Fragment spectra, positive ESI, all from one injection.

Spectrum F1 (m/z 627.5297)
91.0538 167 C7H7+
93.0696 311 C7H9+
95.0852 540 C7H11+
97.1008 146 C7H13+
105.0697 143 C8H9+
107.0854 232 C8H11+
109.1010 347 C8H13+
111.1167 106 C8H15+
119.0854 170 C9H11+
121.1010 340 C9H13+
123.1169 171 C9H15+
131.0855 118 C10H11+
133.1010 106 C10H13+
135.1167 222 C10H15+
145.1013 119 C11H13+
149.1322 112 C11H17+
163.1481 182 C12H19+
265.2521 149 C18H33O+
341.3040 161 C21H41O3+
342.3078 165
343.3116 105
627.5336 999 C41H71O4+ (precursor)
ID: Likely formula C41H72O5 ([M+H-H2O]+, ion C41H71O4+). Likely class: Glycerolipids. tR 46.0 min.

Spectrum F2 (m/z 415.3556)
135.0806 27
149.0963 31
151.0753 999 C9H11O2+
161.0960 27
163.0752 39
165.0908 51 C10H13O2+
177.0908 485 C11H13O2+
187.1108 21
191.1065 328 C12H15O2+
201.1266 24
205.1221 306 C13H17O2+
219.1378 55 C14H19O2+
415.3568 204 C28H47O2+ (precursor)
ID: Ion formula C28H47O2+; adduct and structure open. tR 43.5 min.

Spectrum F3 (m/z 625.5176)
91.0539 308 C7H7+
93.0695 249 C7H9+
95.0852 502 C7H11+
97.1008 142 C7H13+
105.0696 261 C8H9+
107.0853 198 C8H11+
109.1010 336 C8H13+
117.0697 194 C9H9+
119.0854 338 C9H11+
121.1010 311 C9H13+
123.1167 149 C9H15+
131.0855 202 C10H11+
133.1010 235 C10H13+
135.1168 214 C10H15+
145.1011 110 C11H13+
147.1166 117 C11H15+
149.1324 95 C11H17+
203.1793 238 C15H23+
265.2523 162 C18H33O+
339.2891 999 C21H39O3+
393.2989 111 C24H41O4+
625.5173 711 C41H69O4+ (precursor)
ID: Likely formula C41H70O5 ([M+H-H2O]+, ion C41H69O4+). Likely class: Glycerolipids. tR 45.0 min.

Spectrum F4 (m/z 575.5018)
91.0538 103 C7H7+
93.0695 193 C7H9+
95.0852 999 C7H11+
97.1009 181 C7H13+
105.0696 68 C8H9+
107.0854 158 C8H11+
109.1010 582 C8H13+
111.1164 61 C8H15+
119.0850 115 C9H11+
121.1013 207 C9H13+
123.1165 360 C9H15+
133.1012 114 C10H13+
135.1166 134 C10H15+
137.1324 128 C10H17+
147.1167 105 C11H15+
149.1320 97 C11H17+
151.1485 55 C11H19+
161.1324 96 C12H17+
163.1487 87 C12H19+
175.1484 67 C13H19+
263.2375 62 C18H31O+
575.5010 231 C37H67O4+ (precursor)
ID: Ion formula C37H67O4+; adduct and structure open. Likely class: Glycerolipids. tR 46.6 min.

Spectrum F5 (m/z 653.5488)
91.0538 197 C7H7+
93.0695 179 C7H9+
95.0852 323 C7H11+
97.1010 115 C7H13+
105.0696 999 C8H9+
107.0852 127 C8H11+
109.1008 202 C8H13+
111.1164 68 C8H15+
117.0695 112 C9H9+
119.0855 214 C9H11+
121.1011 124 C9H13+
123.1165 105 C9H15+
129.0699 63 C10H9+
131.0853 150 C10H11+
133.1009 139 C10H13+
135.1160 60 C10H15+
145.1014 93 C11H13+
161.1315 63 C12H17+
203.1794 122 C15H23+
295.2411 58 C22H31+
341.3044 100 C21H41O3+
653.5524 746 C43H73O4+ (precursor)
ID: Ion formula C43H73O4+; adduct and structure open. Likely class: Glycerolipids. tR 47.6 min.

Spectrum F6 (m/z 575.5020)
93.0696 65 C7H9+
95.0853 422 C7H11+
97.1010 89 C7H13+
107.0853 67 C8H11+
109.1010 264 C8H13+
111.1167 40 C8H15+
119.0855 37 C9H11+
121.1012 94 C9H13+
123.1168 198 C9H15+
133.1013 74 C10H13+
135.1168 77 C10H15+
137.1325 106 C10H17+
147.1168 54 C11H15+
149.1326 52 C11H17+
151.1481 44 C11H19+
161.1325 62 C12H17+
163.1482 49 C12H19+
175.1481 56 C13H19+
239.2368 120 C16H31O+
245.2265 49 C18H29+
263.2370 147 C18H31O+
575.5035 999 C37H67O4+ (precursor)
ID: Ion formula C37H67O4+; adduct and structure open. Likely class: Glycerolipids. tR 43.0 min.

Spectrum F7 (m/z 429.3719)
95.0852 72 C7H11+
98.9839 176
109.1012 75 C8H13+
131.0855 140 C10H11+
137.0960 590 C9H13O+
149.0958 100 C10H13O+
151.0753 65 C9H11O2+
165.0908 710 C10H13O2+
177.0909 610 C11H13O2+
179.1061 67 C11H15O2+
191.1067 77 C12H15O2+
205.1216 76 C13H17O2+
219.1384 86 C14H19O2+
221.1533 85 C14H21O2+
233.1535 114 C15H21O2+
359.0286 61
373.3108 109 C25H41O2+
383.3668 63 C28H47+
387.3617 65 C27H47O+
401.3761 62 C28H49O+
411.3597 82 C29H47O+
429.3708 999 C29H49O2+ (precursor)
ID: Ion formula C29H49O2+; adduct and structure open. tR 42.0 min.

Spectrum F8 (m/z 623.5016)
91.0538 128 C7H7+
93.0695 106 C7H9+
95.0852 203 C7H11+
97.1009 49 C7H13+
105.0697 109 C8H9+
107.0854 67 C8H11+
109.1009 139 C8H13+
117.0697 115 C9H9+
119.0854 134 C9H11+
121.1011 56 C9H13+
123.1167 59 C9H15+
129.0697 53 C10H9+
131.0853 152 C10H11+
133.1012 76 C10H13+
143.0856 54 C11H11+
145.1012 102 C11H13+
159.1168 68 C12H15+
173.1326 43 C13H17+
201.1635 54 C15H21+
239.2366 109 C16H31O+
313.2731 88 C19H37O3+
623.5027 999 C41H67O4+ (precursor)
ID: Likely formula C41H68O5 ([M+H-H2O]+, ion C41H67O4+). Likely class: Glycerolipids. tR 45.1 min.

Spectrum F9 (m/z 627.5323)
91.0539 329 C7H7+
93.0695 342 C7H9+
95.0852 726 C7H11+
97.1009 165 C7H13+
105.0696 319 C8H9+
107.0854 230 C8H11+
109.1010 465 C8H13+
117.0696 113 C9H9+
119.0854 378 C9H11+
121.1011 282 C9H13+
123.1167 252 C9H15+
131.0854 176 C10H11+
133.1011 292 C10H13+
135.1168 231 C10H15+
145.1013 152 C11H13+
147.1167 174 C11H15+
161.1324 98 C12H17+
175.1478 98 C13H19+
203.1793 208 C15H23+
239.2372 139 C16H31O+
339.2894 181 C21H39O3+
627.5340 999 C41H71O4+ (precursor)
ID: Likely formula C41H72O5 ([M+H-H2O]+, ion C41H71O4+). Likely class: Glycerolipids. tR 47.3 min.

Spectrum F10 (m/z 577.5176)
93.0696 70 C7H9+
95.0853 523 C7H11+
97.1009 246 C7H13+
107.0854 72 C8H11+
109.1010 351 C8H13+
111.1167 126 C8H15+
121.1012 235 C9H13+
123.1167 201 C9H15+
135.1168 240 C10H15+
137.1326 109 C10H17+
149.1325 114 C11H17+
151.1484 50 C11H19+
153.1273 31 C10H17O+
163.1482 45 C12H19+
165.1639 34 C12H21+
219.2108 66 C16H27+
237.2212 137 C16H29O+
239.2366 68 C16H31O+
247.2421 47 C18H31+
265.2527 104 C18H33O+
267.2690 52 C18H35O+
577.5186 999 C37H69O4+ (precursor)
ID: Ion formula C37H69O4+; adduct and structure open. Likely class: Glycerolipids. tR 48.1 min.

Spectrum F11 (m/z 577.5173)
93.0695 25 C7H9+
95.0853 365 C7H11+
97.1009 157 C7H13+
107.0853 33 C8H11+
109.1010 256 C8H13+
111.1167 68 C8H15+
113.0958 18 C7H13O+
121.1011 107 C9H13+
123.1167 128 C9H15+
125.1324 19 C9H17+
135.1168 99 C10H15+
137.1324 55 C10H17+
149.1324 66 C11H17+
151.1481 42 C11H19+
163.1481 36 C12H19+
165.1637 39 C12H21+
177.1635 17 C13H21+
221.2265 21 C16H29+
239.2368 116 C16H31O+
247.2421 58 C18H31+
265.2524 172 C18H33O+
577.5182 999 C37H69O4+ (precursor)
ID: Ion formula C37H69O4+; adduct and structure open. Likely class: Glycerolipids. tR 47.0 min.

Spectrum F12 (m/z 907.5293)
203.0523 26
265.0094 30
283.0186 999 C6H13NaO9P+
339.2892 72 C21H39O3+
625.5179 141
647.5004 151
ID: Likely formula C47H81O13P ([M+Na]+, ion C47H81NaO13P+). Likely class: Glycerophospholipids. tR 43.3 min.

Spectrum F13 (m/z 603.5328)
93.0695 132 C7H9+
95.0853 663 C7H11+
97.1009 348 C7H13+
107.0854 136 C8H11+
109.1010 463 C8H13+
111.0803 38 C7H11O+
111.1166 177 C8H15+
113.0959 43 C7H13O+
121.1011 394 C9H13+
123.1167 186 C9H15+
135.1168 402 C10H15+
137.1323 79 C10H17+
149.1324 242 C11H17+
151.1481 83 C11H19+
153.1274 40 C10H17O+
163.1481 122 C12H19+
165.1637 81 C12H21+
177.1636 49 C13H21+
191.1793 32 C14H23+
247.2420 221 C18H31+
265.2525 466 C18H33O+
603.5341 999 C39H71O4+ (precursor)
ID: Likely formula C39H72O5 ([M+H-H2O]+, ion C39H71O4+). Likely class: Glycerolipids. tR 48.0 min.

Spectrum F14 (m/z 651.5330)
91.0539 383 C7H7+
93.0695 287 C7H9+
95.0852 521 C7H11+
97.1009 168 C7H13+
105.0697 299 C8H9+
107.0853 162 C8H11+
109.1010 313 C8H13+
111.1167 99 C8H15+
117.0697 291 C9H9+
119.0854 298 C9H11+
121.1011 123 C9H13+
123.1167 159 C9H15+
129.0697 133 C10H9+
131.0854 405 C10H11+
133.1012 203 C10H13+
143.0854 141 C11H11+
145.1012 259 C11H13+
147.1167 101 C11H15+
157.1011 105 C12H13+
159.1168 176 C12H15+
341.3046 179 C21H41O3+
651.5340 999 C43H71O4+ (precursor)
ID: Likely formula C43H72O5 ([M+H-H2O]+, ion C43H71O4+). Likely class: Glycerolipids. tR 47.9 min.

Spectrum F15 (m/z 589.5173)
93.0696 164 C7H9+
95.0852 862 C7H11+
97.1009 211 C7H13+
105.0698 67 C8H9+
107.0852 138 C8H11+
109.1010 516 C8H13+
111.1167 75 C8H15+
119.0855 69 C9H11+
121.1010 204 C9H13+
123.1167 403 C9H15+
133.1011 117 C10H13+
135.1167 173 C10H15+
137.1325 158 C10H17+
147.1166 96 C11H15+
149.1325 104 C11H17+
161.1326 127 C12H17+
163.1485 80 C12H19+
175.1479 110 C13H19+
245.2253 70 C18H29+
253.2528 102 C17H33O+
263.2360 208 C18H31O+
589.5193 999 C38H69O4+ (precursor)
ID: Ion formula C38H69O4+; adduct and structure open. Likely class: Glycerolipids. tR 46.9 min.

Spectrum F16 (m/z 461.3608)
95.0852 38
109.1010 56 C8H13+
111.1162 44 C8H15+
131.0855 52 C10H11+
137.0958 88 C9H13O+
149.0231 999 C8H5O3+
149.0959 80 C10H13O+
163.0755 43 C10H11O2+
165.0910 125 C10H13O2+
167.0329 38
177.0908 451 C11H13O2+
177.1267 36
187.1471 38
191.1073 43 C12H15O2+
191.1438 73 C13H19O+
215.1418 37
221.1537 38
233.1527 61 C15H21O2+
387.3607 50 C27H47O+
401.3755 80
411.3604 37
429.3722 246
ID: Ion formula probably C29H49O4+. tR 47.1 min.

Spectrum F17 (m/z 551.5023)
95.0852 304 C7H11+
97.1009 93 C7H13+
99.0803 9
109.1009 231 C8H13+
111.1166 33 C8H15+
123.1167 128 C9H15+
125.1324 20 C9H17+
137.1323 68 C10H17+
139.1490 7
151.1481 30 C11H19+
165.1638 16 C12H21+
179.1797 9
221.2265 40 C16H29+
239.2366 257 C16H31O+
257.2471 6
551.5024 999 C35H67O4+ (precursor)
ID: Ion formula C35H67O4+; adduct and structure open. Likely class: Glycerolipids. tR 47.8 min.

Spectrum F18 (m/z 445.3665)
95.0853 46 C7H11+
97.1010 57 C7H13+
107.0852 31 C8H11+
109.1010 44 C8H13+
111.1167 52 C8H15+
123.1167 36 C9H15+
125.1324 32 C9H17+
135.1167 44 C10H15+
139.0752 278 C8H11O2+
149.1328 42 C11H17+
163.1480 56 C12H19+
165.0545 83 C9H9O3+
165.0904 59 C10H13O2+
177.0909 75 C11H13O2+
181.0855 32 C10H13O3+
193.0859 78 C11H13O3+
217.1220 32 C14H17O2+
289.2889 67 C21H37+
307.2990 106 C21H39O+
403.3559 47 C27H47O2+
427.3570 86 C29H47O2+
445.3673 999 C29H49O3+ (precursor)
ID: Ion formula C29H49O3+; adduct and structure open. tR 40.8 min.

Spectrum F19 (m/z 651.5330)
91.0538 625 C7H7+
93.0695 616 C7H9+
95.0852 999 C7H11+
97.1007 263 C7H13+
105.0696 452 C8H9+
107.0851 411 C8H11+
109.1009 580 C8H13+
117.0695 358 C9H9+
119.0853 510 C9H11+
121.1008 579 C9H13+
123.1163 164 C9H15+
129.0696 143 C10H9+
131.0853 565 C10H11+
133.1009 311 C10H13+
135.1164 411 C10H15+
143.0858 147 C11H11+
145.1012 314 C11H13+
147.1168 171 C11H15+
149.1322 156 C11H17+
159.1164 193 C12H15+
161.1328 119 C12H17+
651.5380 147 C43H71O4+ (precursor)
ID: Likely formula C43H72O5 ([M+H-H2O]+, ion C43H71O4+). Likely class: Glycerolipids. tR 45.1 min.

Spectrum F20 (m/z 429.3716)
95.0854 29
109.1011 27
149.0962 88 C10H13O+
163.1119 161 C11H15O+
165.0910 999 C10H13O2+
175.1118 59 C12H15O+
177.0910 127 C11H13O2+
187.1118 28
189.1273 23
191.1067 142 C12H15O2+
201.1275 41 C14H17O+
205.1223 159 C13H17O2+
215.1432 29
219.1381 101 C14H19O2+
233.1536 58 C15H21O2+
247.1691 36
261.1852 28
275.2006 29
289.2163 31
303.2321 30
401.3423 32
429.3723 136 C29H49O2+ (precursor)
ID: Ion formula C29H49O2+; adduct and structure open. Likely class: Prenol lipids. tR 48.1 min.

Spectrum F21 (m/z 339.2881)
93.0696 102 C7H9+
95.0853 263 C7H11+
97.0647 43 C6H9O+
97.1010 219 C7H13+
107.0854 100 C8H11+
109.1010 187 C8H13+
111.0803 41 C7H11O+
111.1167 87 C8H15+
121.1012 229 C9H13+
123.1167 77 C9H15+
125.0959 40 C8H13O+
135.1169 240 C10H15+
137.1324 28 C10H17+
139.1119 47 C9H15O+
149.1325 130 C11H17+
153.1272 35 C10H17O+
163.1481 53 C12H19+
165.1633 28 C12H21+
177.1637 29 C13H21+
247.2421 75 C18H31+
265.2529 59 C18H33O+
339.2893 999 C21H39O3+ (precursor)
ID: Ion formula C21H39O3+; adduct and structure open. tR 46.5 min.

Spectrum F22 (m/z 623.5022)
91.0538 404 C7H7+
93.0694 342 C7H9+
95.0852 548 C7H11+
105.0697 289 C8H9+
107.0851 205 C8H11+
109.1009 350 C8H13+
117.0696 275 C9H9+
119.0854 318 C9H11+
121.1010 147 C9H13+
123.1168 156 C9H15+
129.0697 133 C10H9+
131.0854 399 C10H11+
133.1008 184 C10H13+
143.0854 130 C11H11+
145.1011 270 C11H13+
147.1164 105 C11H15+
159.1165 192 C12H15+
201.1633 136 C15H21+
239.2366 137 C16H31O+
313.2738 142 C19H37O3+
511.2606 107
623.5022 999 C41H67O4+ (precursor)
ID: Likely formula C41H68O5 ([M+H-H2O]+, ion C41H67O4+). Likely class: Glycerolipids. tR 42.9 min.

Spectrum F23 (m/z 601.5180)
91.0539 51 C7H7+
93.0696 178 C7H9+
95.0853 416 C7H11+
97.1009 84 C7H13+
107.0854 157 C8H11+
109.1010 298 C8H13+
111.1168 44 C8H15+
119.0853 58 C9H11+
121.1011 238 C9H13+
123.1167 135 C9H15+
131.0855 39 C10H11+
133.1013 79 C10H13+
135.1168 175 C10H15+
137.1325 50 C10H17+
145.1012 39 C11H13+
147.1169 54 C11H15+
149.1324 99 C11H17+
161.1327 40 C12H17+
163.1482 70 C12H19+
239.2368 105 C16H31O+
289.2525 112 C20H33O+
601.5189 999 C39H69O4+ (precursor)
ID: Likely formula C39H70O5 ([M+H-H2O]+, ion C39H69O4+). Likely class: Glycerolipids. tR 46.8 min.

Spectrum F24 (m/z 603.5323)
91.0538 66 C7H7+
93.0695 173 C7H9+
95.0852 679 C7H11+
97.1009 213 C7H13+
107.0852 122 C8H11+
109.1009 439 C8H13+
111.1165 86 C8H15+
119.0856 51 C9H11+
121.1011 195 C9H13+
123.1166 297 C9H15+
133.1012 89 C10H13+
135.1165 124 C10H15+
137.1324 120 C10H17+
147.1167 77 C11H15+
149.1323 94 C11H17+
151.1483 52 C11H19+
161.1326 79 C12H17+
163.1479 105 C12H19+
175.1477 98 C13H19+
263.2368 181 C18H31O+
267.2682 75 C18H35O+
603.5331 999 C39H71O4+ (precursor)
ID: Likely formula C39H72O5 ([M+H-H2O]+, ion C39H71O4+). Likely class: Glycerolipids. tR 45.1 min.

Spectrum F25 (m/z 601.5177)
91.0539 51 C7H7+
93.0696 177 C7H9+
95.0853 413 C7H11+
97.1010 124 C7H13+
107.0854 144 C8H11+
109.1010 258 C8H13+
111.1167 52 C8H15+
119.0854 55 C9H11+
121.1012 220 C9H13+
123.1168 140 C9H15+
133.1013 66 C10H13+
135.1169 141 C10H15+
137.1325 82 C10H17+
147.1169 50 C11H15+
149.1326 75 C11H17+
161.1324 58 C12H17+
163.1482 139 C12H19+
175.1481 55 C13H19+
239.2372 69 C16H31O+
263.2371 73 C18H31O+
265.2526 82 C18H33O+
601.5192 999 C39H69O4+ (precursor)
ID: Likely formula C39H70O5 ([M+H-H2O]+, ion C39H69O4+). Likely class: Glycerolipids. tR 45.7 min.

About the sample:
Organism: Papio anubis
MS platform: LTQ Orbitrap Velos (Thermo Scientific)
Material: fetal cardiac tissue
Project: MetaboLights MTBLS426 - GNPS Sexual dimorphism in the fetal cardiac response to maternal nutrient restriction.
MassIVE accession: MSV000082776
